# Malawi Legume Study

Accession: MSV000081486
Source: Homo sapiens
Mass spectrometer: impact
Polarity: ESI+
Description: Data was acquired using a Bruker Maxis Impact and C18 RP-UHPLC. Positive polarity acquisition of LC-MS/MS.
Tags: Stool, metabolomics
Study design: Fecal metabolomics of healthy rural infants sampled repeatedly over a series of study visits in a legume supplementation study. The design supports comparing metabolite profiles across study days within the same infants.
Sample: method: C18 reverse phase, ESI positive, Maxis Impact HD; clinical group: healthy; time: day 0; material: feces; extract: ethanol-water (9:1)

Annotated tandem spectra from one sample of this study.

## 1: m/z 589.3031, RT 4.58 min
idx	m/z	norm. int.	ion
1	164.0721	7
2	180.1018	73	C10H14NO2+
3	181.1067	19
4	286.1635	4
5	301.1541	100	C17H21N2O3+
6	302.1574	14
7	303.1621	4
8	343.1665	20	C19H23N2O4+
9	344.1638	7	C23H22NO2+
10	345.1811	6	C19H25N2O4+
11	357.2850	4
12	415.2812	4
13	444.6863	3
14	463.2018	4
15	466.2341	19
16	586.2814	4
17	587.2932	6
18	589.2957	17
Annotation: Likely formula C33H40N4O6 ([M+H]+, ion C33H41N4O6+). Class: Tetrapyrroles and derivatives.
Candidates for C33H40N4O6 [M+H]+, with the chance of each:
C=CC1=C(C)C(Cc2[nH]c(Cc3[nH]c(CC4NC(=O)C(C)=C4C=C)c(C)c3CCC(=O)O)c(CCC(=O)O)c2C)NC1=O: 23%
CCC1=C(C)C(=O)NC1=Cc1[nH]c(Cc2[nH]c(C=C3NC(=O)C(C)=C3CC)c(C)c2CCC(=O)O)c(CCC(=O)O)c1C: 3%
C=CC1=C(C)C(Cc2[nH]c(Cc3[nH]c(CC4NC(=O)C(C=C)=C4C)c(C)c3CCC(=O)O)c(CCC(=O)O)c2C)NC1=O (in silico): 3%
something else: 71%

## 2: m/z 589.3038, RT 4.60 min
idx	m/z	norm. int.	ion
1	122.0605	2
2	180.1013	66	C10H14NO2+
3	181.1071	5
4	301.0522	3
5	301.1155	8	C11H17N4O6+
6	301.1562	100	C17H21N2O3+
7	302.1591	13
8	303.1687	5
9	343.1664	15	C19H23N2O4+
10	344.1267	2
11	344.1706	15
12	466.1689	3
13	466.2284	24
14	467.2407	4
15	468.2461	3
16	506.8371	2
17	587.2820	4
18	589.2999	14	precursor
Annotation: Likely formula C33H40N4O6 ([M+H]+, ion C33H41N4O6+). Class: Tetrapyrroles and derivatives.
Candidates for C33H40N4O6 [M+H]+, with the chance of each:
C=CC1=C(C)C(Cc2[nH]c(Cc3[nH]c(CC4NC(=O)C(C)=C4C=C)c(C)c3CCC(=O)O)c(CCC(=O)O)c2C)NC1=O: 40%
C=CC1=C(C)C(Cc2[nH]c(Cc3[nH]c(CC4NC(=O)C(C=C)=C4C)c(C)c3CCC(=O)O)c(CCC(=O)O)c2C)NC1=O (in silico): 3%
something else: 57%

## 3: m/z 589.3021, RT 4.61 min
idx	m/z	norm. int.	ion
1	122.0591	3
2	164.0698	5	C9H10NO2+
3	180.1022	53	C10H14NO2+
4	181.1054	6
5	301.1067	2
6	301.1548	100	C17H21N2O3+
7	302.1582	19
8	303.1668	8	C12H23N4O5+
9	343.1660	15	C19H23N2O4+
10	344.1746	7	C22H22N3O+
11	466.2335	21	C26H32N3O5+
12	467.2383	5
13	468.2418	2
14	589.3034	17	precursor
Annotation: Likely formula C33H40N4O6 ([M+H]+, ion C33H41N4O6+). Class: Tetrapyrroles and derivatives.
Candidates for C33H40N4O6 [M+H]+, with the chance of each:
C=CC1=C(C)C(Cc2[nH]c(Cc3[nH]c(CC4NC(=O)C(C)=C4C=C)c(C)c3CCC(=O)O)c(CCC(=O)O)c2C)NC1=O: 40%
C=CC1=C(C)C(Cc2[nH]c(Cc3[nH]c(CC4NC(=O)C(C=C)=C4C)c(C)c3CCC(=O)O)c(CCC(=O)O)c2C)NC1=O (in silico): 3%
something else: 57%

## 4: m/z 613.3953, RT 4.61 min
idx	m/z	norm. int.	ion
1	109.1016	6	C8H13+
2	135.1185	7
3	141.0191	10	C6H5O4+
4	145.1017	7	C11H13+
5	175.1451	13
6	187.1507	6
7	202.0862	19
8	255.2098	9	C19H27+
9	283.2371	5
10	311.1369	12
11	323.1400	11
12	365.3115	11
13	383.3304	100	C27H43O+
14	384.3295	20
15	385.3452	7	C27H45O+
16	401.3408	33	C27H45O2+
17	488.2158	5
18	611.2872	28
Annotation: Composition C33H57O10+; not identified further. Class: Steroids and steroid derivatives.

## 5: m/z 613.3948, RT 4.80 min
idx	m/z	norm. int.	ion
1	141.0189	8	C6H5O4+
2	159.0273	17
3	161.1325	6	C12H17+
4	175.1489	6	C13H19+
5	187.1499	8
6	189.1648	10	C14H21+
7	243.2144	7
8	365.3246	16
9	383.3313	100	C27H43O+
10	384.3325	13
11	401.3514	9
12	402.3414	6
13	523.3442	5
14	542.3616	5
15	559.3619	13	C33H51O7+
16	578.3827	7
17	595.3783	5
18	611.2953	6
Annotation: Likely formula C33H56O10 ([M+H]+, ion C33H57O10+). Class: Steroids and steroid derivatives.
Candidates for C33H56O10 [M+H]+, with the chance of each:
cholestane-3,7,12,25-tetrol-3-glucuronide, CC(CCCC(C)(C)O)C1CCC2C3C(O)CC4CC(OC5OC(C(=O)O)C(O)C(O)C5O)CCC4(C)C3CC(O)C12C: 35%
CC(CCCC(C)C1CCC2C3C(O)CC4CC(O)C(O)CC4(C)C3CCC12C)COC1OC(C(=O)O)C(O)C(O)C1O (in silico): 3%
something else: 62%

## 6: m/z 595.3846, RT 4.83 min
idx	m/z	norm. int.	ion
1	127.1124	21	C8H15O+
2	141.0209	16
3	147.1196	9
4	159.0295	14	C6H7O5+
5	161.1295	10
6	203.1778	13
7	229.1953	9	C17H25+
8	355.3466	17
9	365.3202	10	C27H41+
10	381.2877	12	C19H41O7+
11	383.3316	100	C27H43O+
12	384.3062	11
13	384.3375	32
14	398.0921	9
15	401.3395	23	C27H45O2+
16	541.3615	18
17	559.3618	24	C33H51O7+
18	577.3863	14
Annotation: Composition C33H55O9+; not identified further. Class: Steroids and steroid derivatives.

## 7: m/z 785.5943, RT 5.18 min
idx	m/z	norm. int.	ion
1	161.1341	2
2	175.1492	3
3	195.1379	3
4	201.1640	3
5	243.2093	2
6	257.2276	2
7	275.2003	3
8	339.2707	4	C24H35O+
9	357.2189	3
10	357.2790	100	C24H37O2+
11	358.2840	28
12	359.2870	4
13	375.2901	14	C24H39O3+
14	376.2932	4
15	785.5979	2	precursor
Annotation: Composition C48H81O8+; not identified further. Class: Steroids and steroid derivatives.

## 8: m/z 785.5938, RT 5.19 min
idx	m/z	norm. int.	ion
1	161.1326	2
2	175.1481	3
3	195.1389	3
4	201.1639	2
5	215.1783	2
6	243.2105	2
7	275.2003	3
8	339.2696	3
9	357.2794	100	C24H37O2+
10	358.2837	27
11	359.2864	4
12	375.2908	14	C24H39O3+
13	376.2953	3
14	393.3018	3
15	785.5909	3	precursor
Annotation: Composition C48H81O8+; not identified further. Class: Steroids and steroid derivatives.

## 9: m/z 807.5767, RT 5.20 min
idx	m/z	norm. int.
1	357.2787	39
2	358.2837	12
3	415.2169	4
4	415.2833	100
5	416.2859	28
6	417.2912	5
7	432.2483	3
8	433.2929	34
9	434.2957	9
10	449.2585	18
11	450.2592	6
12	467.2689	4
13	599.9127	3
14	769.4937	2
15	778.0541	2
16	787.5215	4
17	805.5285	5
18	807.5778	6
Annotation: Composition C48H80NaO8+; not identified further. Class: Steroids and steroid derivatives.

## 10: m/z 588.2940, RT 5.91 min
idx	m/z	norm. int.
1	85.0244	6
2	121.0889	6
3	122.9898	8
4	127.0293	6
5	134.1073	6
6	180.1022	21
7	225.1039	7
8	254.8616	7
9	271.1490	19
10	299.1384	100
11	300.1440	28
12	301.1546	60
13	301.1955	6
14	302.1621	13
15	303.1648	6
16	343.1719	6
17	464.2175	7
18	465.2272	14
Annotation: No confident match or formula.

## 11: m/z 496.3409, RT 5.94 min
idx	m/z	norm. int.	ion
1	101.0696	13
2	104.1039	6
3	184.0739	100	C5H15NO4P+
4	185.0768	6
5	213.0517	8	C6H14O6P+
6	238.0428	7
7	282.8990	7
8	289.1907	10	C15H30O3P+
9	311.9235	7
10	334.9810	10
11	340.0836	9
12	352.8547	7
13	355.1225	6
14	392.1934	8
15	413.2259	9
16	442.1911	13
17	446.6861	6
18	496.3438	51	precursor
Annotation: Composition C24H51NO7P+; not identified further. Class: Glycerophospholipids.

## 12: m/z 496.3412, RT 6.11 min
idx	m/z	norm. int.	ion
1	104.1073	18	C5H14NO+
2	121.1019	2	C9H13+
3	124.9992	3	C2H6O4P+
4	166.0442	2
5	184.0742	60	C5H15NO4P+
6	185.0749	5
7	205.1326	2
8	299.1285	2
9	311.0687	2
10	313.2697	3
11	380.1521	2
12	420.2682	2
13	439.2565	2
14	478.2314	2
15	478.3403	4
16	479.3311	2
17	494.3585	3
18	496.3412	100	precursor
Annotation: [M+H]+ of LPC 16:0, C24H50NO7P (rule-based lipid annotation). Branching and the place of the chain on the backbone are not determined.

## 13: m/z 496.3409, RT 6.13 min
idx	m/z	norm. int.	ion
1	86.0957	2	C5H12N+
2	104.1065	18	C5H14NO+
3	124.9979	5
4	142.0639	1
5	184.0355	2
6	184.0735	56	C5H15NO4P+
7	185.0797	4
8	199.1210	1
9	313.2733	3	C19H37O3+
10	314.2693	2
11	332.2849	1
12	478.3351	5
13	496.3394	100	precursor
Annotation: [M+H]+ of LPC 16:0, C24H50NO7P (rule-based lipid annotation).

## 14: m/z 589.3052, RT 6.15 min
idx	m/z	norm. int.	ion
1	125.0806	4
2	180.1022	27	C10H14NO2+
3	226.1109	5
4	256.1186	5	C12H18NO5+
5	297.1172	6	C12H17N4O5+
6	299.1373	100
7	300.1434	22
8	301.1533	40	C17H21N2O3+
9	302.1551	12
10	303.1660	8	C12H23N4O5+
11	316.1421	4
12	442.6536	4
13	447.1227	4
14	464.2178	19	C26H30N3O5+
15	465.2249	4
16	587.2469	5
17	587.2796	7
18	589.2965	7	precursor
Annotation: Likely formula C33H40N4O6 ([M+H]+, ion C33H41N4O6+). Class: Tetrapyrroles and derivatives.

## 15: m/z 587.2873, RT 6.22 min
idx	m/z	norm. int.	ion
1	163.0146	5
2	169.0875	5
3	180.1035	33	C10H14NO2+
4	181.1063	4
5	185.0358	4
6	285.1244	5	C16H17N2O3+
7	298.1299	4	C14H20NO6+
8	299.1394	100	C17H19N2O3+
9	300.1432	13
10	301.1566	10
11	302.1609	4
12	303.1617	5
13	385.0584	5
14	404.2022	5	C29H26NO+
15	444.1180	4	C24H18N3O6+
16	464.2202	21
17	465.2258	5
18	587.2885	6	precursor
Annotation: Likely formula C33H38N4O6 ([M+H]+, ion C33H39N4O6+). Class: Tetrapyrroles and derivatives.
Candidates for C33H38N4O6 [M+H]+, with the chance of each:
C=CC1=C(C)C(=Cc2[nH]c(Cc3[nH]c(CC4NC(=O)C(C)=C4C=C)c(C)c3CCC(=O)O)c(CCC(=O)O)c2C)NC1=O: 30%
something else: 70%

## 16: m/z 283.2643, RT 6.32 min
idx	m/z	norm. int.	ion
1	83.0855	52	C6H11+
2	85.1013	28	C6H13+
3	97.0640	25	C6H9O+
4	97.1006	35	C7H13+
5	109.1004	25	C8H13+
6	111.1164	41	C8H15+
7	125.0967	42	C8H13O+
8	135.1182	70	C10H15+
9	139.1123	27	C9H15O+
10	149.1334	24	C11H17+
11	153.1270	28	C10H17O+
12	167.1423	27	C11H19O+
13	181.1604	45
14	247.2431	80	C18H31+
15	248.2475	28
16	265.2539	100	C18H33O+
17	266.2578	23
18	283.2638	23	precursor
Annotation: Composition C18H35O2+; not identified further.

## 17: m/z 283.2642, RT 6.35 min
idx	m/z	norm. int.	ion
1	83.0850	41	C6H11+
2	85.1013	32	C6H13+
3	97.1013	46	C7H13+
4	109.1012	24	C8H13+
5	115.0749	33	C6H11O2+
6	121.1016	28	C9H13+
7	135.1158	34	C10H15+
8	139.1112	36	C9H15O+
9	149.1322	49	C11H17+
10	153.1288	28	C10H17O+
11	157.1241	28
12	163.1498	27
13	167.1431	31	C11H19O+
14	181.1585	25	C12H21O+
15	247.2428	79	C18H31+
16	265.2542	100	C18H33O+
17	266.2575	26
18	283.2636	29	precursor
Annotation: Composition C18H35O2+; not identified further. Class: Fatty Acyls.

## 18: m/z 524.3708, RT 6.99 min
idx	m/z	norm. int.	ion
1	101.0793	8
2	104.1064	14	C5H14NO+
3	124.9996	11	C2H6O4P+
4	142.0261	21	C2H9NO4P+
5	181.0247	11	C5H10O5P+
6	184.0749	100
7	185.0805	13
8	205.0147	8
9	267.2673	13	C18H35O+
10	319.1401	8
11	337.0211	9
12	339.2973	10
13	341.3048	69	C21H41O3+
14	342.3065	23
15	421.2766	22
16	463.1877	9
17	506.3603	9	C26H53NO6P+
18	524.3708	77	precursor
Annotation: Lipid: LPC 18:0 (C26H54NO7P, [M+H]+).

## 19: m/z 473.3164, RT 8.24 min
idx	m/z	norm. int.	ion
1	82.9432	4
2	173.0311	5
3	203.0474	5
4	221.8849	7
5	233.9175	10
6	249.0673	36	C13H14O3P+
7	305.1293	36	C17H22O3P+
8	306.0758	8
9	306.1314	10
10	308.0622	6
11	361.1904	100	C21H30O3P+
12	362.2018	13
13	400.7609	8
14	412.9611	5
15	417.2563	68	C25H38O3P+
16	418.2534	5
17	471.3241	16
18	473.3230	44	precursor
Annotation: Likely formula C29H45O3P ([M+H]+, ion C29H46O3P+). Class: Benzene and substituted derivatives.
Candidates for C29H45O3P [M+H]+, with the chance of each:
CC(C)(C)c1ccc(OP(C)(=O)Oc2ccc(C(C)(C)C)cc2C(C)(C)C)c(C(C)(C)C)c1: 25%
bis(2,4-ditert-butylphenyl) methyl phosphite, COP(Oc1ccc(C(C)(C)C)cc1C(C)(C)C)Oc1ccc(C(C)(C)C)cc1C(C)(C)C: 14%
Cc1cc(C(C)(C)C)c(OP(O)Oc2ccc(C(C)(C)C)cc2C(C)(C)C)c(C(C)(C)C)c1: 11%
something else: 50%

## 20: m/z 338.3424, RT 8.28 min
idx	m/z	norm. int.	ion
1	81.0695	3	C6H9+
2	83.0849	5	C6H11+
3	85.0999	3	C6H13+
4	97.1013	4	C7H13+
5	100.0757	5	C5H10NO+
6	109.1008	3	C8H13+
7	111.1169	5	C8H15+
8	114.0912	4	C6H12NO+
9	128.1040	2
10	135.1186	2
11	149.1323	5	C11H17+
12	212.2020	2	C13H26NO+
13	254.2432	3
14	303.3041	5	C22H39+
15	304.3082	3
16	321.3131	17	C22H41O+
17	322.3187	2
18	338.3421	100	precursor
Annotation: Likely formula C22H43NO ([M+H]+, ion C22H44NO+). Class: Fatty Acyls.
